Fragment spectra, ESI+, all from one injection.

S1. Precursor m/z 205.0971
115.054 5 C9H7+ loss of C2H6N2O2
117.057 4
118.065 34 C8H8N+ (piece *c1c[nH]c2ccccc12)
119.068 4
130.065 4 C9H8N+ indolylmethyl (quinolinium)
132.080 5 C9H10N+ (piece *Cc1c[nH]c2ccccc12)
142.062 3
143.074 7
144.081 15
146.059 56 C9H8NO+ loss of C2H5NO
159.091 11 C10H11N2+ tryptophan immonium
170.061 4
188.070 100
189.070 4
205.096 9 C11H13N2O2+ precursor
Which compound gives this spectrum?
Tryptophan, C11H12N2O2, [M+H]+, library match (level 2). SMILES NC(Cc1c[nH]c2ccccc12)C(=O)O. Belongs to Organoheterocyclic compounds / Indoles and derivatives. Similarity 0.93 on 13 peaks. Elutes at 1.3 min.

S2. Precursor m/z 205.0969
81.068 4
113.113 4
115.050 4 C4H7N2O2+ loss of C7H6
117.059 4
118.065 12
130.063 3
132.081 10
142.061 9
143.074 5
144.079 10 C10H10N+ loss of CH3NO2
146.059 45 C9H8NO+ loss of C2H5NO
159.090 12 C10H11N2+ loss of CH2O2
160.074 5 C10H10NO+ loss of CH3NO
170.057 6
179.003 4
181.051 5
188.070 100 C11H10NO2+ loss of NH3
189.078 6
What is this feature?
C11H12N2O2, seen as [M+H]+. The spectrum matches Tryptophan, NC(Cc1c[nH]c2ccccc12)C(=O)O (MSI level 2). The isomer O=C(O)CNCc1c[nH]c2ccccc12 fits about as well. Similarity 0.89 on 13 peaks. Elutes at 1.0 min.

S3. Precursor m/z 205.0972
115.053 4 C9H7+ loss of C2H6N2O2
117.055 3
118.064 26 C8H8N+ loss of C3H5NO2
130.063 3 C9H8N+ loss of C2H5NO2
132.080 6 C9H10N+ loss of C2H3NO2
143.071 6
144.081 16
146.060 40 C9H8NO+ loss of C2H5NO
159.092 6
170.060 6 C11H8NO+ loss of H2O + NH3
188.071 100
189.074 11
205.097 6 C11H13N2O2+ precursor
Best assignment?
C11H12N2O2, seen as [M+H]+. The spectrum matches Tryptophan, NC(Cc1c[nH]c2ccccc12)C(=O)O (MSI level 2). Could also be O=C(O)CNCc1c[nH]c2ccccc12. Compound class: Indoles and derivatives. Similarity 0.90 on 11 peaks. Elutes at 1.2 min.

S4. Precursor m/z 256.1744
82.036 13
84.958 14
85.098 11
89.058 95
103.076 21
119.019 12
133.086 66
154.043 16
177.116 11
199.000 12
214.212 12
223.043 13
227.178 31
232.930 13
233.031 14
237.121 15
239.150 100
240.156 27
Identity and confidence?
No annotation. Elutes at 1.6 min.

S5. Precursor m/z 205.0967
115.053 7 C9H7+ loss of C2H6N2O2
118.064 20 C8H8N+ loss of C3H5NO2
130.064 4 C9H8N+ loss of C2H5NO2
132.080 9 C9H10N+ loss of C2H3NO2
142.063 4
143.073 10 C10H9N+•
144.080 20 C10H10N+ loss of CH3NO2
146.059 44 C9H8NO+ loss of C2H5NO
147.062 3
159.091 12 C10H11N2+ loss of CH2O2
170.062 5
188.071 100
189.072 4
205.096 7 C11H13N2O2+ precursor
What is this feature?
[M+H]+ of Tryptophan (C11H12N2O2); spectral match. NC(Cc1c[nH]c2ccccc12)C(=O)O The isomer O=C(O)CNCc1c[nH]c2ccccc12 fits about as well. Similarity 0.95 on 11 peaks. Elutes at 1.3 min.

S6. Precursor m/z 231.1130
86.096 7
115.050 7 C4H7N2O2+ loss of C9H8
116.066 7
117.057 9
123.085 7
129.103 7
130.056 8
134.057 8
143.074 29
144.078 18
156.081 10 C11H10N+ loss of C2H5NO2
157.083 9
158.096 100 C11H12N+ loss of C2H3NO2
168.085 16
188.070 13 C11H10NO2+ loss of C2H5N
214.084 39 C13H12NO2+ loss of NH3
215.095 12
231.114 28 C13H15N2O2+ precursor
What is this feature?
Composition C13H15N2O2+; not identified further. Estimated probability 0.99. Elutes at 1.9 min.
Possible structures for C13H14N2O2 [M+H]+ (probability): Tetrahydroharman-3-carboxylic acid, CC1NC(C(=O)O)Cc2c1[nH]c1ccccc21 25%; N-[2-(2-methyl-1H-indol-3-yl)ethyl]-2-oxoacetamide, Cc1[nH]c2ccccc2c1CCNC(=O)C=O 3%; something else 72%

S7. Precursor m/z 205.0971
115.055 4
117.056 5
118.064 13 C8H8N+ loss of C3H5NO2
132.080 11 C9H10N+ loss of C2H3NO2
142.063 7 C10H8N+ loss of CH5NO2
143.069 4
144.081 11 C10H10N+ loss of CH3NO2
146.060 40 C9H8NO+ loss of C2H5NO
147.063 4
159.091 8 C10H11N2+ loss of CH2O2
170.061 5
188.070 100 C11H10NO2+ loss of NH3
189.073 8
205.095 8 C11H13N2O2+ precursor
What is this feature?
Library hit: Tryptophan; C11H12N2O2; [M+H]+; NC(Cc1c[nH]c2ccccc12)C(=O)O. Could also be O=C(O)CNCc1c[nH]c2ccccc12. (Organoheterocyclic compounds / Indoles and derivatives). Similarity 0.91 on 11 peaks. Elutes at 1.4 min.

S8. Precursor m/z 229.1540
86.095 73 C5H12N+ loss of C6H9NO3
87.099 10
115.972 7
116.070 100 C5H10NO2+ loss of C6H11NO
117.073 9
118.942 13
136.949 8
138.090 7 C8H12NO+ loss of C3H9NO2
147.120 7
169.087 7
183.072 12
186.953 10
198.101 8
205.026 15
211.053 7
214.108 7
224.061 7
229.154 48 C11H21N2O3+ precursor
What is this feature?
Likely formula C11H20N2O3 ([M+H]+, ion C11H21N2O3+). Likely class: Carboxylic acids and derivatives. Estimated probability 0.91. Elutes at 0.9 min.
Possible structures for C11H20N2O3 [M+H]+ (probability): H-Ile-Pro-OH, CCC(C)C(N)C(=O)N1CCCC1C(=O)O 14%; Leucylproline, CC(C)CC(N)C(=O)N1CCCC1C(=O)O 9%; something else 77%

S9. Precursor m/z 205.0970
91.052 4
95.083 4
115.053 6 C9H7+ loss of C2H6N2O2
116.059 4
118.063 15
119.068 5
130.065 11 C9H8N+ indolylmethyl (quinolinium)
132.080 8 C9H10N+ (piece *Cc1c[nH]c2ccccc12)
142.063 15
143.072 20 C10H9N+•
144.079 19
146.060 60 C9H8NO+ loss of C2H5NO
159.095 12
160.075 3 C10H10NO+ loss of CH3NO
170.064 5
188.071 100
189.082 4
205.101 10
Best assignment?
Putatively Tryptophan (C11H12N2O2, [M+H]+): NC(Cc1c[nH]c2ccccc12)C(=O)O A positional isomer or stereoisomer could give the same spectrum. Class: Indoles and derivatives. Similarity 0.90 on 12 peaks. Elutes at 1.1 min.

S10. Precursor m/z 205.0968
115.054 4 C9H7+ loss of C2H6N2O2
118.063 18
119.067 5
130.063 7
132.080 10 C9H10N+ loss of C2H3NO2
143.072 5
144.077 4
146.060 40 C9H8NO+ loss of C2H5NO
147.063 5
159.090 14
170.058 6
188.071 100
205.099 12
Identity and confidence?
Neutral formula C11H12N2O2 ([M+H]+); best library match Tryptophan, SMILES OC(=O)C(N)Cc1c[nH]c2ccccc12. Ambiguous: O=C(O)CNCc1c[nH]c2ccccc12 fits too. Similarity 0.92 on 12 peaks. Elutes at 1.2 min.

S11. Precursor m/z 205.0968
105.069 3
115.050 9 C4H7N2O2+ loss of C7H6
117.070 4 C9H9+ loss of C2H4N2O2
118.064 26 C8H8N+ loss of C3H5NO2
119.065 9
132.061 5
132.076 11
143.030 7
143.073 13
144.077 16
146.059 43 C9H8NO+ loss of C2H5NO
146.965 4
159.091 21 C10H11N2+ loss of CH2O2
170.059 6 C11H8NO+ loss of H2O + NH3
188.070 100 C11H10NO2+ loss of NH3
189.075 16
201.089 4
Annotation?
C11H12N2O2, [M+H]+: Tryptophan or an isomer (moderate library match). NC(Cc1c[nH]c2ccccc12)C(=O)O Ambiguous: O=C(O)CNCc1c[nH]c2ccccc12 fits too. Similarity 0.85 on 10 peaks. Elutes at 1.1 min.

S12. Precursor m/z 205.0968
115.055 9
118.065 21 C8H8N+ loss of C3H5NO2
142.071 4
143.073 14 C10H9N+•
144.082 9
146.059 31 C9H8NO+ loss of C2H5NO
155.062 4
159.092 12 C10H11N2+ loss of CH2O2
170.061 9
188.070 100 C11H10NO2+ loss of NH3
189.073 8
205.095 10 C11H13N2O2+ precursor
Best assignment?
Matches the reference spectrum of Tryptophan. Formula C11H12N2O2, ion [M+H]+, structure NC(Cc1c[nH]c2ccccc12)C(=O)O. The isomer O=C(O)CNCc1c[nH]c2ccccc12 fits about as well. Elutes at 1.2 min.

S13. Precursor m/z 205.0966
115.057 5
117.058 10
118.064 24 C8H8N+ loss of C3H5NO2
119.038 3
130.066 6
132.082 8
142.063 5 C10H8N+ loss of CH5NO2
143.073 6
144.080 17 C10H10N+ loss of CH3NO2
146.058 40
147.065 4
159.089 8
160.096 3
170.059 8 C11H8NO+ loss of H2O + NH3
188.070 100 C11H10NO2+ loss of NH3
189.073 9
What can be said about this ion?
Neutral formula C11H12N2O2 ([M+H]+); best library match Tryptophan, SMILES NC(Cc1c[nH]c2ccccc12)C(=O)O. Could also be O=C(O)CNCc1c[nH]c2ccccc12. Class: Organoheterocyclic compounds > Indoles and derivatives. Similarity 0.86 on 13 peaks. Elutes at 1.4 min.

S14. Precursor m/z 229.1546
86.097 44 C5H12N+ loss of C6H9NO3
116.070 100 C5H10NO2+ loss of C6H11NO
142.061 3
143.074 4
148.086 3
159.096 3
168.079 5
188.055 3
205.964 5
229.155 46 C11H21N2O3+ precursor
Best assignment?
Likely formula C11H20N2O3 ([M+H]+, ion C11H21N2O3+). Likely class: Carboxylic acids and derivatives. Estimated probability 0.99. Elutes at 1.7 min.
Possible structures for C11H20N2O3 [M+H]+ (probability): H-Ile-Pro-OH, CCC(C)C(N)C(=O)N1CCCC1C(=O)O 22%; Leucylproline, CC(C)CC(N)C(=O)N1CCCC1C(=O)O 8%; something else 70%

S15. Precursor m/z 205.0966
79.990 3
93.069 4
115.053 6 C9H7+ loss of C2H6N2O2
117.055 3
118.065 18 C8H8N+ loss of C3H5NO2
142.058 3
143.073 8
144.080 15 C10H10N+ loss of CH3NO2
146.059 27 C9H8NO+ loss of C2H5NO
147.066 7
159.091 7 C10H11N2+ loss of CH2O2
170.058 7 C11H8NO+ loss of H2O + NH3
180.103 3
187.875 4
188.070 100 C11H10NO2+ loss of NH3
189.075 5
205.097 8 C11H13N2O2+ precursor
What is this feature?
[M+H]+ of Tryptophan (C11H12N2O2); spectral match. NC(Cc1c[nH]c2ccccc12)C(=O)O Could also be O=C(O)CNCc1c[nH]c2ccccc12. Class: Organoheterocyclic compounds > Indoles and derivatives. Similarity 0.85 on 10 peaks. Elutes at 1.1 min.

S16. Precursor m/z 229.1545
74.953 9
84.912 7
86.096 37 C5H12N+ loss of C6H9NO3
99.042 5
113.963 5
116.070 100 C5H10NO2+ loss of C6H11NO
117.078 8
125.070 6 C6H9N2O+ loss of C5H12O2
131.974 6
145.927 9
148.998 7
180.101 7 C10H14NO2+ loss of CH7NO
183.129 8
185.134 7
205.013 14
215.094 6
223.021 11
229.158 30
Which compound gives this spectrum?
Likely formula C11H20N2O3 ([M+H]+, ion C11H21N2O3+). Likely class: Carboxylic acids and derivatives. Estimated probability 0.93. Elutes at 0.9 min.
Possible structures for C11H20N2O3 [M+H]+ (probability): H-Ile-Pro-OH, CCC(C)C(N)C(=O)N1CCCC1C(=O)O 12%; something else 88%

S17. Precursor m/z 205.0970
115.052 7
117.058 8
118.064 24 C8H8N+ loss of C3H5NO2
132.080 8 C9H10N+ loss of C2H3NO2
133.081 3
143.073 14
144.080 19 C10H10N+ loss of CH3NO2
146.059 57 C9H8NO+ loss of C2H5NO
147.061 3
159.091 9 C10H11N2+ loss of CH2O2
170.059 11 C11H8NO+ loss of H2O + NH3
188.070 100 C11H10NO2+ loss of NH3
189.072 9
205.093 5
Identity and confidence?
[M+H]+ of Tryptophan (C11H12N2O2); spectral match. NC(Cc1c[nH]c2ccccc12)C(=O)O Could also be O=C(O)CNCc1c[nH]c2ccccc12. Belongs to Indoles and derivatives. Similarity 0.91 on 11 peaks. Elutes at 1.4 min.

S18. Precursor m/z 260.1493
75.054 21
98.903 8
110.058 8 C6H8NO+ loss of C6H14O4
121.067 7
123.045 11
128.069 19
129.051 8
144.101 7 C7H14NO2+ loss of C5H8O3
156.040 13 C7H8O4+•
170.052 14
184.072 14 C9H12O4+•
196.131 20 C11H18NO2+ loss of CH2O2 + H2O
202.087 9
214.111 13
214.142 80 C11H20NO3+ loss of CH2O2
215.098 10
242.146 8
260.149 100 C12H22NO5+ precursor
What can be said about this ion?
Composition C12H22NO5+; not identified further. Likely class: Carboxylic acids and derivatives. Estimated probability 0.96. Elutes at 0.6 min.

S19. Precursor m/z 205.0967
115.053 5 C9H7+ loss of C2H6N2O2
117.057 3
118.064 22 C8H8N+ loss of C3H5NO2
129.059 3
130.062 11
132.078 15
142.067 7
143.072 13 C10H9N+•
144.083 22
146.060 55 C9H8NO+ loss of C2H5NO
147.066 5
159.091 11 C10H11N2+ loss of CH2O2
170.061 8
188.071 100
205.098 4 C11H13N2O2+ precursor
Identity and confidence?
Tryptophan, C11H12N2O2, [M+H]+, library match (level 2). SMILES NC(Cc1c[nH]c2ccccc12)C(=O)O The isomer O=C(O)CNCc1c[nH]c2ccccc12 fits about as well. Belongs to Indoles and derivatives. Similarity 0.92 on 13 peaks. Elutes at 1.1 min.

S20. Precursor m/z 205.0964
118.064 11 C8H8N+ loss of C3H5NO2
128.053 4
130.064 5 C9H8N+ loss of C2H5NO2
132.079 6
142.065 6 C10H8N+ loss of CH5NO2
143.070 5
144.083 6
146.060 30 C9H8NO+ loss of C2H5NO
159.092 8
188.070 100 C11H10NO2+ loss of NH3
189.072 5
205.096 10 C11H13N2O2+ precursor
What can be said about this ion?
Level 2: Tryptophan | C11H12N2O2 | [M+H]+ | NC(Cc1c[nH]c2ccccc12)C(=O)O Ambiguous: O=C(O)CNCc1c[nH]c2ccccc12 fits too. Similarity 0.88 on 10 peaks. Elutes at 1.1 min.

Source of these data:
Species: Homo sapiens
Acquired on: maXis
Material: feces (swab extract)
Extract: 90% ethanol
Project: AMG 500 09202016
